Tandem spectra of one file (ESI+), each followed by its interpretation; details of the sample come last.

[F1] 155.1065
strong (>30%): 67.056 [C5H7+ loss of C4H8O2] 55.057
medium (5-30%): 65.040 [C5H5+ loss of C4H10O2] 79.055 [C6H7+ loss of C3H8O2] 81.070 [C6H9+ loss of C3H6O2] 53.040 67.936 91.054 [C7H7+ loss of C2H8O2] 41.041 77.040 [C6H5+ loss of C3H10O2] 43.024 95.086 [C7H11+ loss of C2H4O2] 99.046 [C5H7O2+ loss of C4H8] 113.057 71.047 59.050 [C3H7O+ loss of C6H8O] 109.104 107.087 [C8H11+ loss of CH4O2] 51.029 98.984 137.131 113.964 85.945
weak (<5%): 123.011 69.036 54.988
Assignment: C9H15O2+; most likely C9H14O2 as [M+H]+. No structure assigned. Estimated probability 0.94. Retention time: 2.7 min.

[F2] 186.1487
strong (>30%): 81.071 [C6H9+] 84.960 67.056 [C5H7+] 79.055 [C6H7+]
medium (5-30%): 55.056 [C4H7+] 169.121 [C10H17O2+ loss of NH3] 123.120 56.944 41.042 85.066 [C5H9O+] 91.055 [C7H7+ loss of C3H13NO2] 72.938 105.071 [C8H9+ loss of C2H11NO2] 97.969 95.087 [C7H11+ loss of C3H9NO2] 53.042 93.068 109.103 [C8H13+ loss of C2H7NO2] 65.039 [C5H5+] 69.073
weak (<5%): 125.983 40.975 133.102 [C10H13+ loss of 2 H2O + NH3] 44.016 56.966
Assignment: The ion is C10H20NO2+. Estimated probability 1.00. Retention time: 3.5 min.

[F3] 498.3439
strong (>30%): 445.300 [C27H41O5+ loss of 2 H2O + NH3] 371.220 427.288 [C27H39O4+ loss of H9NO3]
medium (5-30%): 165.130 463.303 [C27H43O6+ loss of H2O + NH3] 481.324 301.180 303.187 409.273 [C27H37O3+ loss of H11NO4] 293.188 457.119 329.208 157.103 147.116 [C11H15+] 135.117 [C10H15+]
weak (<5%): 81.072 173.092
Assignment: C27H48NO7+; most likely C27H44O7 as [M+NH4]+. No structure assigned. Class: Steroids and steroid derivatives. Estimated probability 0.93. Retention time: 3.0 min.
Chance of each structure for C27H44O7 [M+NH4]+: 0.11 Ecdysterone, CC(C)(O)CCC(O)C(C)(O)C1CCC2(O)C3=CC(=O)C4CC(O)C(O)CC4(C)C3CCC12C | 0.04 Pterosterone, CC(C)C(O)CC(O)C(C)(O)C1CCC2(O)C3=CC(=O)C4CC(O)C(O)CC4(C)C3CCC12C | 0.85 not listed

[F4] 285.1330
strong (>30%): 69.035 [C4H5O+] 121.063 93.071 [C7H9+] 83.050 [C5H7O+] 111.045 [C6H7O2+] 129.055 [C6H9O3+] 85.028 [C4H5O2+]
medium (5-30%): 285.132 [precursor] 91.054 [C7H7+] 45.038 226.052 147.065 [C6H11O4+] 105.071 [C8H9+] 81.035 [C5H5O+] 165.073 103.041 55.018 [C3H3O+] 267.140 114.092 240.162 57.035 133.086 [C6H13O3+] 55.056 [C4H7+] 84.960 41.043 79.055 [C6H7+] 77.038 [C6H5+] 73.032
Assignment: C14H21O6+; most likely C14H20O6 as [M+H]+. No structure assigned. Estimated probability 0.96. Retention time: 2.9 min.
Chance of each structure for C14H20O6 [M+H]+: 0.11 Cc1ccc(C2OCC(O)C(C(O)C(O)CO)O2)cc1 | 0.09 Cc1ccc(C2OC(CO)C(O)C(C(O)CO)O2)cc1 | 0.06 OCC(O)C1OCc2ccccc2COC1C(O)CO | 0.74 not listed

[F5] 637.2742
strong (>30%): 177.053 589.258 145.028 619.262 [C32H38F3N2O7+ loss of H2O]
medium (5-30%): 441.198 407.156 325.107 175.043 [C4H9F2O5+] 201.060 [C5H13O8+] 291.128 265.155 439.208 149.063 [C6H10FO3+] 461.233 389.156
weak (<5%): 443.216
Assignment: Ion C32H40F3N2O8+; neutral C32H39F3N2O8, RDBE 13; structure open. Retention time: 3.4 min.

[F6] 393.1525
strong (>30%): 151.039 [C8H7O3+] 179.071 [C10H11O3+]
medium (5-30%): 197.083 [C10H13O4+] 125.060 [C7H9O2+] 119.052 223.097 [C12H15O4+] 198.943 73.032 151.083 150.028 147.041 203.127 [C10H19O4+]
Assignment: The ion is C20H25O8+. Estimated probability 0.98. Retention time: 2.4 min.

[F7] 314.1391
strong (>30%): 177.055 [C10H9O3+ feruloyl acylium] 145.028 [C9H5O2+] 121.065 [C8H9O+ from *CCc1ccc(O)cc1]
medium (5-30%): 314.136 117.033 [C8H5O+] 91.055 [C7H7+ benzyl/tropylium] 103.056 93.070 [C7H9+] 149.063 214.917 89.039 [C7H5+] 84.959
weak (<5%): 147.045 140.919 133.089 227.073 77.039 [C6H5+ phenyl]
Assignment: C18H19NO4, seen as [M+H]+. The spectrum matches feruloyltyramine, COc1cc(C=CC(=O)NCCc2ccc(O)cc2)ccc1O (MSI level 2). Class: Benzenoids / Phenols. Retention time: 3.5 min.

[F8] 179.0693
strong (>30%): 91.055 [C7H7+ loss of C3H4O3] 119.049 [C8H7O+ loss of C2H4O2] 147.045 [C9H7O2+ loss of CH4O] 79.055 [C6H7+]
medium (5-30%): 77.039 [C6H5+] 65.041 146.033 136.053 133.065 [C9H9O+ loss of CH2O2] 107.051 [C7H7O+ loss of C3H4O2] 118.040 89.038 [C7H5+ loss of C3H6O3] 164.045 161.059 [C10H9O2+ loss of H2O] 105.074 135.039 117.067 90.047 60.990 84.959 103.056 [C8H7+ loss of C2H4O3] 115.051 130.063 179.070 [precursor] 67.056 120.061 101.952 135.016
Assignment: C10H11O3+; most likely C10H10O3 as [M+H]+. No structure assigned. Estimated probability 0.94. Retention time: 3.0 min.
Chance of each structure for C10H10O3 [M+H]+: 0.12 Coniferyl aldehyde, COc1cc(C=CC=O)ccc1O | 0.08 3-(3-hydroxy-4-methoxyphenyl)prop-2-enal, COc1ccc(C=CC=O)cc1O | 0.03 7-methoxy-2H-chromen-8-ol, COc1ccc2c(c1O)OCC=C2 | 0.77 not listed

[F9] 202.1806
strong (>30%): 83.087 [C6H11+] 55.057 69.071 [C5H9+] 79.056 [C6H7+] 81.070 [C6H9+] 107.085 [C8H11+ loss of C3H13NO2] 149.133 [C11H17+ loss of 2 H2O + NH3] 167.143 [C11H19O+ loss of H2O + NH3] 93.072 41.042 97.065 [C6H9O+] 101.949 98.970 95.086 [C7H11+] 67.056 84.961 121.099 97.101 [C7H13+] 91.053
medium (5-30%): 111.078 77.041 114.957 57.072 161.004 55.019 [C3H3O+] 105.073 103.053 100.933
Assignment: C11H24NO2+; most likely C11H23NO2 as [M+H]+. No structure assigned. Estimated probability 0.99. Retention time: 4.0 min.
Chance of each structure for C11H23NO2 [M+H]+: 0.37 11-hydroxyundecanamide, NC(=O)CCCCCCCCCCO | 0.06 3-hydroxyundecanamide, CCCCCCCCC(O)CC(N)=O | 0.57 not listed

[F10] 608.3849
strong (>30%): 608.377 591.365 [C26H55O14+ loss of NH3]
medium (5-30%): 89.061 [C4H9O2+] 133.086 [C6H13O3+] 591.351 177.121 591.326 177.113 [C8H17O4+]
weak (<5%): 205.079 87.048
Assignment: Level 4: C26H58NO14+. Retention time: 2.6 min.

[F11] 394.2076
strong (>30%): 69.035 [C4H5O+] 87.046 173.080 [C8H13O4+] 205.111 119.070 [C5H11O3+] 155.072 [C8H11O3+]
medium (5-30%): 291.145 [C13H23O7+] 101.060 [C5H9O2+] 241.106 135.079 59.052 259.109 105.057
weak (<5%): 45.039 43.022 41.042
Assignment: The ion is C17H32NO9+. Class: Carboxylic acids and derivatives. Estimated probability 0.97. Retention time: 4.3 min.

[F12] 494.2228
strong (>30%): 165.091 [C10H13O2+] 137.060 [C8H9O2+]
medium (5-30%): 183.103 [C10H15O3+] 177.090 273.110 201.052 345.148 115.039 [C5H7O3+] 291.109 [C12H19O8+] 291.133 147.048 133.050 [C5H9O4+] 147.081 [C10H11O+]
weak (<5%): 219.106 97.029 [C5H5O2+] 207.109
Assignment: C21H36NO12+; most likely C21H32O12 as [M+NH4]+. No structure assigned. Estimated probability 0.96. Retention time: 3.2 min.

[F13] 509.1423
strong (>30%): 509.145 [precursor]
medium (5-30%): 271.061 [C15H11O5+] 299.053 [C16H11O6+] 491.132 [C27H23O9+ loss of H2O] 263.119 473.321
weak (<5%): 473.277 300.062 191.069 [C11H11O3+] 301.069 [C16H13O6+] 165.062 192.077 359.083 355.186 255.110 229.135 223.067 177.051 455.317 371.221 301.087 [C20H13O3+]
Assignment: C27H25O10+; most likely C27H24O10 as [M+H]+. No structure assigned. Estimated probability 0.93. Retention time: 4.0 min.
Chance of each structure for C27H24O10 [M+H]+: 0.18 COc1ccc(-c2coc3c4c(ccc3c2=O)OC(c2cc(OC)c(O)c(OC)c2)C(CO)O4)cc1O | 0.05 COc1cc(-c2coc3c4c(ccc3c2=O)OC(c2cc(OC)c(O)c(OC)c2)C(CO)O4)ccc1O (in silico) | 0.77 not listed

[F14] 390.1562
strong (>30%): 175.075 [C11H11O2+] 137.060 [C8H9O2+] 219.067 [C12H11O4+] 355.070 160.052 187.075 [C12H11O2+]
medium (5-30%): 267.005 122.036 249.074 [C13H13O5+] 201.051 357.074 268.996 271.091 252.975 151.041 [C8H7O3+] 337.122 73.048 80.050 115.056 [C9H7+] 147.046 [C9H7O2+] 143.050 [C10H7O+] 290.091 249.087 100.115 373.179 153.059 180.074 307.092
Assignment: The ion is C20H24NO7+. Estimated probability 0.96. Retention time: 3.6 min.
Chance of each structure for C20H20O7 [M+NH4]+: 0.30 COc1cc(C2OC(=O)C3C(c4ccc(O)c(OC)c4)OCC23)ccc1O | 0.04 COc1cc(C2OCC3C(Oc4ccc5c(c4)OCO5)OCC23)ccc1O | 0.03 COc1cc(CC2C(=O)OCC2c2cc(OC)c3c(c2)OCO3)ccc1O | 0.63 not listed

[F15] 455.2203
strong (>30%): 177.055 [C10H9O3+] 279.171 [C15H23N2O3+] 145.028 [C9H5O2+] 455.219 [precursor]
medium (5-30%): 117.034 [C8H5O+]
weak (<5%): 149.058
Assignment: C25H31N2O6+; most likely C25H30N2O6 as [M+H]+. No structure assigned. Class: Cinnamic acids and derivatives. Estimated probability 0.99. Retention time: 3.7 min.
Chance of each structure for C25H30N2O6 [M+H]+: 0.21 COc1cc(C=CC(=O)NCCCCCNC(=O)C=Cc2ccc(O)c(OC)c2)ccc1O (in silico) | 0.79 not listed

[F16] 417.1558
strong (>30%): 167.071 [C9H11O3+] 417.155 [precursor] 387.144 [C21H23O7+ loss of CH2O] 191.071 [C11H11O3+] 181.052
medium (5-30%): 173.059 [C11H9O2+] 235.083 [C9H15O7+] 381.142 233.091 285.056 117.066 233.081 [C13H13O4+] 313.196 175.074 311.134 147.049 239.109 [C16H15O2+] 235.099 [C13H15O4+] 127.060 187.072 178.063 158.906 151.038 [C8H7O3+] 137.069 301.132 [C14H21O7+] 127.048
weak (<5%): 201.050
Assignment: The ion is C22H25O8+. Class: Furanoid lignans. Estimated probability 1.00. Retention time: 3.1 min.

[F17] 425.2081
strong (>30%): 177.055 [C10H9O3+] 425.208 [precursor] 145.030 [C9H5O2+] 147.043 [C9H7O2+] 249.160 [C14H21N2O2+]
medium (5-30%): 279.169 [C15H23N2O3+] 149.060 [C9H9O2+] 119.053 103.130 137.059 [C8H9O2+] 311.091 [C18H15O5+] 211.063 117.030 [C3H5N2O3+] 281.072 279.188 [C19H23N2+]
weak (<5%): 223.077 [C15H11O2+] 192.049
Assignment: C24H29N2O5+; most likely C24H28N2O5 as [M+H]+. No structure assigned. Class: Cinnamic acids and derivatives. Estimated probability 0.96. Retention time: 3.8 min.
Chance of each structure for C24H28N2O5 [M+H]+: 0.22 COc1cc(C=CC(=O)NCCCCCNC(=O)C=Cc2ccc(O)cc2)ccc1O (in silico) | 0.78 not listed

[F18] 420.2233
strong (>30%): 205.122 [C13H17O2+] 161.133 [C12H17+] 119.086 [C9H11+]
medium (5-30%): 223.134 [C13H19O3+] 177.129 [C12H17O+] 159.121 241.147
weak (<5%): 133.103 [C10H13+]
Assignment: C19H34NO9+; most likely C19H30O9 as [M+NH4]+. No structure assigned. Estimated probability 0.92. Retention time: 2.8 min.

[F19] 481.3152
strong (>30%): 445.294 [C27H41O5+ loss of 2 H2O] 371.219 427.287 [C27H39O4+ loss of 3 H2O]
medium (5-30%): 165.127 [C11H17O+] 463.303 [C27H43O6+ loss of H2O] 409.267 311.207 [C14H31O7+] 353.218 303.192 409.287 107.085 [C8H11+] 301.174 81.070 [C6H9+] 173.099 283.172 125.096 [C8H13O+] 301.186 285.187 265.158 261.155 145.098 329.215 69.072 [C5H9+] 123.081 [C8H11O+]
weak (<5%): 143.108 [C8H15O2+] 215.142 [C15H19O+] 391.259 163.110
Assignment: The ion is C27H45O7+. Another ion of the same compound would help confirm this. Estimated probability 0.93. Retention time: 2.9 min.

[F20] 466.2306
strong (>30%): 69.035 [C4H5O+] 155.068 363.163 [C16H27O9+] 259.120 [C12H19O6+] 241.109 [C12H17O5+] 173.081 [C8H13O4+] 466.224 277.127 [C12H21O7+] 87.044 [C4H7O2+]
medium (5-30%): 431.219 449.204 [C20H33O11+ loss of NH3] 245.136 191.094 295.103 [C11H19O9+] 345.158 345.178 [C13H29O10+] 105.056 [C4H9O3+] 345.142 [C12H25O11+] 137.134 [C10H17+] 133.048
weak (<5%): 98.981
Assignment: The ion is C20H36NO11+. Class: Carboxylic acids and derivatives. Estimated probability 1.00. Retention time: 4.2 min.

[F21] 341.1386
strong (>30%): 137.061 [C8H9O2+] 219.079 [C16H11O+] 279.104 [C18H15O3+ loss of C2H6O2]
medium (5-30%): 175.073 191.085 [C15H11+] 251.108 [C17H15O2+ loss of C3H6O3] 161.059 231.082 [C17H11O+] 311.126 [C19H19O4+ loss of CH2O] 122.036 190.081 249.098 247.069 203.088 [C16H11+] 152.065 133.068 199.076 [C13H11O2+] 91.057 263.107 [C18H15O2+ loss of C2H6O3] 248.088 105.070 [C8H9+] 296.098 187.073 204.098 311.135 207.089 221.088 261.094 [C18H13O2+ loss of C2H8O3]
Assignment: The ion is C20H21O5+. Estimated probability 0.98. Retention time: 3.4 min.

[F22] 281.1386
strong (>30%): 147.044 [C9H7O2+] 57.072 [C4H9+] 85.064 [C5H9O+]
medium (5-30%): 119.050 [C8H7O+] 41.042 179.066 151.031 265.014 248.983 150.023 149.020
Assignment: C15H21O5+; most likely C15H20O5 as [M+H]+. No structure assigned. Estimated probability 0.98. Retention time: 4.3 min.

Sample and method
Source given for the study: unidentified soil organisms
Mass spectrometer: TripleTOF 5600
Material: soil
Method: positive mode, TripleTOF 5600
Study: Nitrogen deposition soil samples
Repository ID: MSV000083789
